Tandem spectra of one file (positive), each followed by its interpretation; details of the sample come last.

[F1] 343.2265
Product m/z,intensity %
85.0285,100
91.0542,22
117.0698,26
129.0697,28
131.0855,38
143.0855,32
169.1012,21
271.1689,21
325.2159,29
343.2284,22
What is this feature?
Ion formula C22H31O3+; adduct and structure open. Confidence 1.00. It comes off at 3.7 min.
Peak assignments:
m/z 343.2284 C22H31O3+ precursor
m/z 325.2159 C22H29O2+ (loss of H2O)
m/z 271.1689 C18H23O2+ (loss of C4H8O)
m/z 169.1012 C13H13+
m/z 143.0855 C11H11+
m/z 131.0855 C10H11+
m/z 129.0697 C10H9+
m/z 117.0698 C9H9+
m/z 91.0542 C7H7+
m/z 85.0285 C4H5O2+

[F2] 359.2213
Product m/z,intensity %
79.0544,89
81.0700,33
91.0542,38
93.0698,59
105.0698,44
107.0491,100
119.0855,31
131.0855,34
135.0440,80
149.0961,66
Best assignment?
Ion formula C22H31O4+; adduct and structure open. Confidence 1.00. It comes off at 3.7 min.
Peak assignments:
m/z 149.0961 C10H13O+
m/z 135.0440 C8H7O2+
m/z 131.0855 C10H11+
m/z 119.0855 C9H11+
m/z 107.0491 C7H7O+
m/z 105.0698 C8H9+
m/z 93.0698 C7H9+
m/z 91.0542 C7H7+
m/z 81.0700 C6H9+
m/z 79.0544 C6H7+

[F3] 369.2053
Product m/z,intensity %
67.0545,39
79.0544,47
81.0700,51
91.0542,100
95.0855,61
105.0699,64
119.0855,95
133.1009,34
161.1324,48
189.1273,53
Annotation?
Ion formula probably C23H29O4+. Confidence 0.85. It comes off at 3.7 min.
Peak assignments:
m/z 189.1273 C13H17O+
m/z 161.1324 C12H17+
m/z 133.1009 C10H13+
m/z 119.0855 C9H11+
m/z 105.0699 C8H9+
m/z 95.0855 C7H11+
m/z 91.0542 C7H7+
m/z 81.0700 C6H9+
m/z 79.0544 C6H7+
m/z 67.0545 C5H7+

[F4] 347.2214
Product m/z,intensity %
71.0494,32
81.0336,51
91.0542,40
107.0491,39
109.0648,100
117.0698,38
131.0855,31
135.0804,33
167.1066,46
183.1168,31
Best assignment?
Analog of dydrogesterone (CC(=O)C1CCC2C3C=CC4=CC(=O)CCC4(C)C3CCC12C); mass difference +34.0055, +H2O2. Likely C21H30O4, observed as [M+H]+. The link is tentative. It comes off at 3.8 min.
Peak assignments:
m/z 183.1168 C14H15+
m/z 167.1066 C10H15O2+
m/z 131.0855 C10H11+
m/z 117.0698 C9H9+
m/z 109.0648 C7H9O+
m/z 107.0491 C7H7O+
m/z 91.0542 C7H7+
m/z 71.0494 C4H7O+

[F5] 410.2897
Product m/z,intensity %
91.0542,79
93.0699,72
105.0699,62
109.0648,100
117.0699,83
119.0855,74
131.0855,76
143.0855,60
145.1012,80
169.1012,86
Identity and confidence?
Ion formula C23H40NO5+; adduct and structure open. Confidence 1.00. It comes off at 3.8 min.
Peak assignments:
m/z 169.1012 C13H13+
m/z 145.1012 C11H13+
m/z 143.0855 C11H11+
m/z 131.0855 C10H11+
m/z 119.0855 C9H11+
m/z 117.0699 C9H9+
m/z 109.0648 C7H9O+
m/z 105.0699 C8H9+
m/z 93.0699 C7H9+
m/z 91.0542 C7H7+

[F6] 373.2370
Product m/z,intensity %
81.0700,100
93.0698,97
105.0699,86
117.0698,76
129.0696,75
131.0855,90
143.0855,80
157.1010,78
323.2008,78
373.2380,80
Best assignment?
Ion formula C23H33O4+; adduct and structure open. Confidence 1.00. It comes off at 3.8 min.
Peak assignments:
m/z 373.2380 C23H33O4+ precursor
m/z 323.2008 C22H27O2+ (loss of CH6O2)
m/z 157.1010 C12H13+
m/z 143.0855 C11H11+
m/z 131.0855 C10H11+
m/z 129.0696 C10H9+
m/z 117.0698 C9H9+
m/z 105.0699 C8H9+
m/z 93.0698 C7H9+
m/z 81.0700 C6H9+

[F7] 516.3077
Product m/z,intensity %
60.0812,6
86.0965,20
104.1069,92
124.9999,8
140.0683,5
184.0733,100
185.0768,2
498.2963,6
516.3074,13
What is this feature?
Level 3: LPC 18:4 | C26H46NO7P | [M+H]+. It comes off at 3.8 min.
Peak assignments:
m/z 516.3074 C26H47NO7P+ precursor
m/z 498.2963 C26H45NO6P+ (loss of H2O)
m/z 184.0733 C5H15NO4P+
m/z 124.9999 C2H6O4P+
m/z 104.1069 C5H14NO+
m/z 86.0965 C5H12N+
m/z 60.0812 C3H10N+

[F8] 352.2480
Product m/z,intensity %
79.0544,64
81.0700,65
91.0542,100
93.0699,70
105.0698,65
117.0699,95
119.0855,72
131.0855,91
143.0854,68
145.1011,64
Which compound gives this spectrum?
C20H34NO4+; most likely C20H30O4 as [M+NH4]+. No structure assigned. Confidence 0.97. It comes off at 3.8 min.
Peak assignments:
m/z 145.1011 C11H13+
m/z 143.0854 C11H11+
m/z 131.0855 C10H11+
m/z 119.0855 C9H11+
m/z 117.0699 C9H9+
m/z 105.0698 C8H9+
m/z 93.0699 C7H9+
m/z 91.0542 C7H7+
m/z 81.0700 C6H9+
m/z 79.0544 C6H7+

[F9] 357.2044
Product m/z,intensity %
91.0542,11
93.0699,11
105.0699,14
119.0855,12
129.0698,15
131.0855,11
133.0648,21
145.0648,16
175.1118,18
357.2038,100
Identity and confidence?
Ion formula probably C22H29O4+. Confidence 0.53. It comes off at 3.9 min.
Peak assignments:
m/z 357.2038 C22H29O4+ precursor
m/z 175.1118 C12H15O+
m/z 145.0648 C10H9O+
m/z 133.0648 C9H9O+
m/z 131.0855 C10H11+
m/z 129.0698 C10H9+
m/z 119.0855 C9H11+
m/z 105.0699 C8H9+
m/z 93.0699 C7H9+
m/z 91.0542 C7H7+

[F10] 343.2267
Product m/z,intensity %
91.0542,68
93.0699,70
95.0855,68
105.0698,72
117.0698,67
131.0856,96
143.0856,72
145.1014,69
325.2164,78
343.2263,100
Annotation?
Ion formula C22H31O3+; adduct and structure open. Confidence 1.00. It comes off at 3.9 min.
Ranked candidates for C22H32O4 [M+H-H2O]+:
17% Iloprost, CC#CCC(C)C(O)C=CC1C(O)CC2CC(=CCCCC(=O)O)CC21
83% other
Peak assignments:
m/z 343.2263 C22H31O3+ precursor
m/z 325.2164 C22H29O2+ (loss of H2O)
m/z 145.1014 C11H13+
m/z 143.0856 C11H11+
m/z 131.0856 C10H11+
m/z 117.0698 C9H9+
m/z 105.0698 C8H9+
m/z 95.0855 C7H11+
m/z 93.0699 C7H9+
m/z 91.0542 C7H7+

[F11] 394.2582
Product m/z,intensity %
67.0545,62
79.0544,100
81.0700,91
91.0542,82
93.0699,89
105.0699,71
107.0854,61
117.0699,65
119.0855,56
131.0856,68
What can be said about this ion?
C22H36NO5+; most likely C22H32O5 as [M+NH4]+. No structure assigned. Confidence 0.94. It comes off at 4.0 min.
Peak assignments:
m/z 131.0856 C10H11+
m/z 119.0855 C9H11+
m/z 117.0699 C9H9+
m/z 107.0854 C8H11+
m/z 105.0699 C8H9+
m/z 93.0699 C7H9+
m/z 91.0542 C7H7+
m/z 81.0700 C6H9+
m/z 79.0544 C6H7+
m/z 67.0545 C5H7+

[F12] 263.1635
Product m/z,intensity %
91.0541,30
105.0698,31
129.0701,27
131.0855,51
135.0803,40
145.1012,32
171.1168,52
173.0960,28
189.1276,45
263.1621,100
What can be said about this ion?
Unknown. It comes off at 4.0 min.

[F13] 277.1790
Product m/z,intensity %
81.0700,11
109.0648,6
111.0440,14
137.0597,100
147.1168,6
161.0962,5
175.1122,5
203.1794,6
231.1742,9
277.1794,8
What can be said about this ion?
Ion formula C17H25O3+; adduct and structure open. Confidence 1.00. It comes off at 4.0 min.
Peak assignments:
m/z 277.1794 C17H25O3+ precursor
m/z 231.1742 C16H23O+ (loss of CH2O2)
m/z 203.1794 C15H23+ (loss of C2H2O3)
m/z 175.1122 C12H15O+
m/z 161.0962 C11H13O+
m/z 147.1168 C11H15+
m/z 137.0597 C8H9O2+
m/z 111.0440 C6H7O2+
m/z 109.0648 C7H9O+
m/z 81.0700 C6H9+

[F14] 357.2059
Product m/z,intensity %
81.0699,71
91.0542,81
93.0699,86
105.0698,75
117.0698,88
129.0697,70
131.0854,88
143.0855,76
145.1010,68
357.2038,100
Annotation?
Ion formula C22H29O4+; adduct and structure open. Confidence 1.00. It comes off at 4.1 min.
Peak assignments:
m/z 357.2038 C22H29O4+ precursor
m/z 145.1010 C11H13+
m/z 143.0855 C11H11+
m/z 131.0854 C10H11+
m/z 129.0697 C10H9+
m/z 117.0698 C9H9+
m/z 105.0698 C8H9+
m/z 93.0699 C7H9+
m/z 91.0542 C7H7+
m/z 81.0699 C6H9+

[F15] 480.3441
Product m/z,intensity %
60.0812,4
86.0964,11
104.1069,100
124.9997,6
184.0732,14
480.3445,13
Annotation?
Ion formula C24H51NO6P+; adduct and structure open. Likely class: Glycerophospholipids. Confidence 1.00. It comes off at 4.1 min.
Peak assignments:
m/z 480.3445 C24H51NO6P+ precursor
m/z 184.0732 C5H15NO4P+
m/z 124.9997 C2H6O4P+
m/z 104.1069 C5H14NO+
m/z 86.0964 C5H12N+
m/z 60.0812 C3H10N+

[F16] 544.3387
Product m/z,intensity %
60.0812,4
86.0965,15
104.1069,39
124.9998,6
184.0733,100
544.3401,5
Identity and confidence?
Fragments are those of a lysophosphatidylcholine. Mass fits LPC 20:4, C28H50NO7P, as [M+H]+. It comes off at 4.1 min.
Peak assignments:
m/z 544.3401 C28H51NO7P+ precursor
m/z 184.0733 C5H15NO4P+
m/z 124.9998 C2H6O4P+
m/z 104.1069 C5H14NO+
m/z 86.0965 C5H12N+
m/z 60.0812 C3H10N+

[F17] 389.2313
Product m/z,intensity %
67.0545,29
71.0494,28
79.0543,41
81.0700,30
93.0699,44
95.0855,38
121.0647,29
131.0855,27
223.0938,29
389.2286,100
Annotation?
No confident match or formula. It comes off at 4.1 min.

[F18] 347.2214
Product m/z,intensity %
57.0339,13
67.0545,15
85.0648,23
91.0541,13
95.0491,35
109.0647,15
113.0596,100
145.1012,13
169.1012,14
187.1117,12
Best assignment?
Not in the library, but it fragments like hydroxyprogesterone (CC(=O)C1(O)CCC2C3CCC4=CC(=O)CCC4(C)C3CCC21C) offset by +15.9949 = +O. So [M+H]+ of C21H30O4. The formula is firmer than the structure. It comes off at 4.2 min.
Peak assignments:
m/z 187.1117 C13H15O+
m/z 169.1012 C13H13+
m/z 145.1012 C11H13+
m/z 113.0596 C6H9O2+
m/z 109.0647 C7H9O+
m/z 95.0491 C6H7O+
m/z 91.0541 C7H7+
m/z 85.0648 C5H9O+
m/z 67.0545 C5H7+

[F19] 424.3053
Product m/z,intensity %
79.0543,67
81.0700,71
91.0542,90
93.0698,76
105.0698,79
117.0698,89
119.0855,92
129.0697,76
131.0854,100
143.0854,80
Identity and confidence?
Ion formula C24H42NO5+; adduct and structure open. Confidence 1.00. It comes off at 4.2 min.
Peak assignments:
m/z 143.0854 C11H11+
m/z 131.0854 C10H11+
m/z 129.0697 C10H9+
m/z 119.0855 C9H11+
m/z 117.0698 C9H9+
m/z 105.0698 C8H9+
m/z 93.0698 C7H9+
m/z 91.0542 C7H7+
m/z 81.0700 C6H9+
m/z 79.0543 C6H7+

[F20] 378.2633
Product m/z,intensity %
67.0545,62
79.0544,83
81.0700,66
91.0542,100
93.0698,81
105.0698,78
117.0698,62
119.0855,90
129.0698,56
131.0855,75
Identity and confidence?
Ion formula C22H36NO4+; adduct and structure open. Confidence 1.00. It comes off at 4.2 min.
Peak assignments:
m/z 131.0855 C10H11+
m/z 129.0698 C10H9+
m/z 119.0855 C9H11+
m/z 117.0698 C9H9+
m/z 105.0698 C8H9+
m/z 93.0698 C7H9+
m/z 91.0542 C7H7+
m/z 81.0700 C6H9+
m/z 79.0544 C6H7+
m/z 67.0545 C5H7+

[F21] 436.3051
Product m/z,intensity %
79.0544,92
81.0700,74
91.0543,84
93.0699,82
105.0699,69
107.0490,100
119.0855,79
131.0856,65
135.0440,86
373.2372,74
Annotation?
Ion formula C25H42NO5+; adduct and structure open. Confidence 0.97. It comes off at 4.2 min.
Peak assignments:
m/z 373.2372 C23H33O4+ (loss of C2H9NO)
m/z 135.0440 C8H7O2+
m/z 131.0856 C10H11+
m/z 119.0855 C9H11+
m/z 107.0490 C7H7O+
m/z 105.0699 C8H9+
m/z 93.0699 C7H9+
m/z 91.0543 C7H7+
m/z 81.0700 C6H9+
m/z 79.0544 C6H7+

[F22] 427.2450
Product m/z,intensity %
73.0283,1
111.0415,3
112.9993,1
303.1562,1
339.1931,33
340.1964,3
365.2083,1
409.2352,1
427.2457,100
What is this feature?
C24H36NaO5+; most likely C24H36O5 as [M+Na]+. No structure assigned. Confidence 0.98. It comes off at 4.2 min.
Peak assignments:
m/z 427.2457 C24H36NaO5+ precursor
m/z 339.1931 C20H28NaO3+ (loss of C4H8O2)
m/z 303.1562 C16H24NaO4+
m/z 111.0415 C4H8NaO2+

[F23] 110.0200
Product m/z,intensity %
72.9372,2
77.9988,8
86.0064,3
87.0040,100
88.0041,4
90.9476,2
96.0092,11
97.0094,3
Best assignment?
Not annotated. It comes off at 4.3 min.

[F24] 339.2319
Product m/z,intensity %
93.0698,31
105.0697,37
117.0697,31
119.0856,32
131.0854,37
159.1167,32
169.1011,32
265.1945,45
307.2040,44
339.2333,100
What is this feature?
Ion formula C23H31O2+; adduct and structure open. Confidence 1.00. It comes off at 4.3 min.
Peak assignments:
m/z 339.2333 C23H31O2+ precursor
m/z 265.1945 C20H25+ (loss of C3H6O2)
m/z 169.1011 C13H13+
m/z 159.1167 C12H15+
m/z 131.0854 C10H11+
m/z 119.0856 C9H11+
m/z 117.0697 C9H9+
m/z 105.0697 C8H9+
m/z 93.0698 C7H9+

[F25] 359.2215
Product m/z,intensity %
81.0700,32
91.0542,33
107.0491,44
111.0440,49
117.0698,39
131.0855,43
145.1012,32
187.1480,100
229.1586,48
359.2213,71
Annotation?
Ion formula C22H31O4+; adduct and structure open. Confidence 1.00. It comes off at 4.4 min.
Peak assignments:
m/z 359.2213 C22H31O4+ precursor
m/z 229.1586 C16H21O+
m/z 187.1480 C14H19+
m/z 145.1012 C11H13+
m/z 131.0855 C10H11+
m/z 117.0698 C9H9+
m/z 111.0440 C6H7O2+
m/z 107.0491 C7H7O+
m/z 91.0542 C7H7+
m/z 81.0700 C6H9+

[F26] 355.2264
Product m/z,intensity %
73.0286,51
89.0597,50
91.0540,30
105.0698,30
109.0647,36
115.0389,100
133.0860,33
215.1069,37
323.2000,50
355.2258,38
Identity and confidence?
Ion formula C23H31O3+; adduct and structure open. Confidence 0.99. It comes off at 4.4 min.
Peak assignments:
m/z 355.2258 C23H31O3+ precursor
m/z 323.2000 C22H27O2+ (loss of CH4O)
m/z 215.1069 C14H15O2+
m/z 115.0389 C5H7O3+
m/z 109.0647 C7H9O+
m/z 105.0698 C8H9+
m/z 91.0540 C7H7+
m/z 73.0286 C3H5O2+

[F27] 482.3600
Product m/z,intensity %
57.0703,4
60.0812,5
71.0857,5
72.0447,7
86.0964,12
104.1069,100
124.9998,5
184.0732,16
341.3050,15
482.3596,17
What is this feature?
Lipid LPC O-16:0 (C24H52NO6P, [M+H]+), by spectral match. It comes off at 4.6 min.
Peak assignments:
m/z 482.3596 C24H53NO6P+ precursor
m/z 184.0732 C5H15NO4P+
m/z 124.9998 C2H6O4P+
m/z 104.1069 C5H14NO+
m/z 86.0964 C5H12N+
m/z 71.0857 C5H11+
m/z 60.0812 C3H10N+
m/z 57.0703 C4H9+

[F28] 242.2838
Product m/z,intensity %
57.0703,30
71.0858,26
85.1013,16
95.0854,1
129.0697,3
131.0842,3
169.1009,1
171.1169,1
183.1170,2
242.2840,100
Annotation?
Ion formula C16H36N+; adduct and structure open. Likely class: Organonitrogen compounds. Confidence 1.00. It comes off at 4.6 min.
Peak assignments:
m/z 242.2840 C16H36N+ precursor
m/z 85.1013 C6H13+
m/z 71.0858 C5H11+
m/z 57.0703 C4H9+

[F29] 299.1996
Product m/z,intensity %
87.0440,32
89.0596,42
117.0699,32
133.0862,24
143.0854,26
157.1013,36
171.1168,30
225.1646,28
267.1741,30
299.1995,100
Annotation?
Ion formula C20H27O2+; adduct and structure open. Confidence 1.00. It comes off at 4.6 min.
Peak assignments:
m/z 299.1995 C20H27O2+ precursor
m/z 267.1741 C19H23O+ (loss of CH4O)
m/z 225.1646 C17H21+ (loss of C3H6O2)
m/z 171.1168 C13H15+
m/z 157.1013 C12H13+
m/z 143.0854 C11H11+
m/z 117.0699 C9H9+
m/z 87.0440 C4H7O2+

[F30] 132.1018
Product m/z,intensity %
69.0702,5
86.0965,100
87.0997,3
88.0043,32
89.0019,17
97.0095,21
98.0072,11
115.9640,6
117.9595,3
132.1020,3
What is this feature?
C6H14NO2+; most likely C6H13NO2 as [M+H]+. No structure assigned. Likely class: Carboxylic acids and derivatives. Confidence 1.00. It comes off at 4.7 min.
Ranked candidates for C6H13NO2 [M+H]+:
13% Leucine, CC(C)CC(N)C(=O)O
6% Isoleucine, CCC(C)C(N)C(=O)O
4% Norleucine, CCCCC(N)C(=O)O
77% other
Peak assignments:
m/z 132.1020 C6H14NO2+ precursor
m/z 86.0965 C5H12N+ (loss of CH2O2)
m/z 69.0702 C5H9+ (loss of CH5NO2)

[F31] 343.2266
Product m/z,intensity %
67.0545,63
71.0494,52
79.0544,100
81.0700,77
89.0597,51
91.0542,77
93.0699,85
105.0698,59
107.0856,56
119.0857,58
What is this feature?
Ion formula C22H31O3+; adduct and structure open. Confidence 1.00. It comes off at 4.7 min.
Peak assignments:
m/z 119.0857 C9H11+
m/z 107.0856 C8H11+
m/z 105.0698 C8H9+
m/z 93.0699 C7H9+
m/z 91.0542 C7H7+
m/z 81.0700 C6H9+
m/z 79.0544 C6H7+
m/z 71.0494 C4H7O+
m/z 67.0545 C5H7+

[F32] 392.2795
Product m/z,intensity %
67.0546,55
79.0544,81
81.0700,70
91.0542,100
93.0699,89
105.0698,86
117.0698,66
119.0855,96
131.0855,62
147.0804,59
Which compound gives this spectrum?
C23H38NO4+; most likely C23H34O4 as [M+NH4]+. No structure assigned. Confidence 0.96. It comes off at 4.7 min.
Peak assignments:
m/z 147.0804 C10H11O+
m/z 131.0855 C10H11+
m/z 119.0855 C9H11+
m/z 117.0698 C9H9+
m/z 105.0698 C8H9+
m/z 93.0699 C7H9+
m/z 91.0542 C7H7+
m/z 81.0700 C6H9+
m/z 79.0544 C6H7+
m/z 67.0546 C5H7+

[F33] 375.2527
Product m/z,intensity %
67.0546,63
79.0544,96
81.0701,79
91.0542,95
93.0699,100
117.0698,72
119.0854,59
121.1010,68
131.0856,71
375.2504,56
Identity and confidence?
Unknown. It comes off at 4.7 min.

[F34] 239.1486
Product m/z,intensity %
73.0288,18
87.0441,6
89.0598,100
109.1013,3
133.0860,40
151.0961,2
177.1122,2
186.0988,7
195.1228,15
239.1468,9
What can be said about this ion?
Ion formula C10H23O6+; adduct and structure open. Likely class: Organooxygen compounds. Confidence 1.00. It comes off at 4.7 min.
Peak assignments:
m/z 239.1468 C10H23O6+ precursor
m/z 195.1228 C8H19O5+ (loss of C2H4O)
m/z 133.0860 C6H13O3+
m/z 89.0598 C4H9O2+
m/z 87.0441 C4H7O2+
m/z 73.0288 C3H5O2+

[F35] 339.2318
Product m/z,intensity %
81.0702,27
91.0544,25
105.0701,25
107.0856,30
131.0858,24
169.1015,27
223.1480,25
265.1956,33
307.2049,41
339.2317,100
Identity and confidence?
Ion formula C23H31O2+; adduct and structure open. Confidence 1.00. It comes off at 4.8 min.
Peak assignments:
m/z 339.2317 C23H31O2+ precursor
m/z 307.2049 C22H27O+ (loss of CH4O)
m/z 265.1956 C20H25+ (loss of C3H6O2)
m/z 223.1480 C17H19+
m/z 169.1015 C13H13+
m/z 131.0858 C10H11+
m/z 107.0856 C8H11+
m/z 105.0701 C8H9+
m/z 91.0544 C7H7+
m/z 81.0702 C6H9+

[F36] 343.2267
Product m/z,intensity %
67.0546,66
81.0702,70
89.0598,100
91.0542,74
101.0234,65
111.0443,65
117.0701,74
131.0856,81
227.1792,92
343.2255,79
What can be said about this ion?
Ion formula C22H31O3+; adduct and structure open. Confidence 1.00. It comes off at 4.8 min.
Peak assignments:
m/z 343.2255 C22H31O3+ precursor
m/z 227.1792 C17H23+
m/z 131.0856 C10H11+
m/z 117.0701 C9H9+
m/z 111.0443 C6H7O2+
m/z 101.0234 C4H5O3+
m/z 91.0542 C7H7+
m/z 81.0702 C6H9+
m/z 67.0546 C5H7+

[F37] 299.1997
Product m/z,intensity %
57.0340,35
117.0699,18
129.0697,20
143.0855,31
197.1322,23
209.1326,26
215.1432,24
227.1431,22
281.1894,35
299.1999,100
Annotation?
Ion formula C20H27O2+; adduct and structure open. Confidence 1.00. It comes off at 4.9 min.
Peak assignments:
m/z 299.1999 C20H27O2+ precursor
m/z 281.1894 C20H25O+ (loss of H2O)
m/z 227.1431 C16H19O+ (loss of C4H8O)
m/z 215.1432 C15H19O+ (loss of C5H8O)
m/z 209.1326 C16H17+ (loss of C4H10O2)
m/z 197.1322 C15H17+
m/z 143.0855 C11H11+
m/z 129.0697 C10H9+
m/z 117.0699 C9H9+
m/z 57.0340 C3H5O+

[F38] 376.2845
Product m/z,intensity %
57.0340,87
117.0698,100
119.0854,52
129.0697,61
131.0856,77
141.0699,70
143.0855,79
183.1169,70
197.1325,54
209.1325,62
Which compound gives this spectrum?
Ion formula C23H38NO3+; adduct and structure open. Confidence 0.98. It comes off at 4.9 min.
Peak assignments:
m/z 197.1325 C15H17+
m/z 183.1169 C14H15+
m/z 143.0855 C11H11+
m/z 141.0699 C11H9+
m/z 131.0856 C10H11+
m/z 129.0697 C10H9+
m/z 119.0854 C9H11+
m/z 117.0698 C9H9+
m/z 57.0340 C3H5O+

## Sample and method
Source given for the study: environmental samples
Instrument: Q Exactive
Preparation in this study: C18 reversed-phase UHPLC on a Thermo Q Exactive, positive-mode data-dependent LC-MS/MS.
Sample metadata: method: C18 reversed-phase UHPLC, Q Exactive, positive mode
Project: EMP 500 Metabolomics
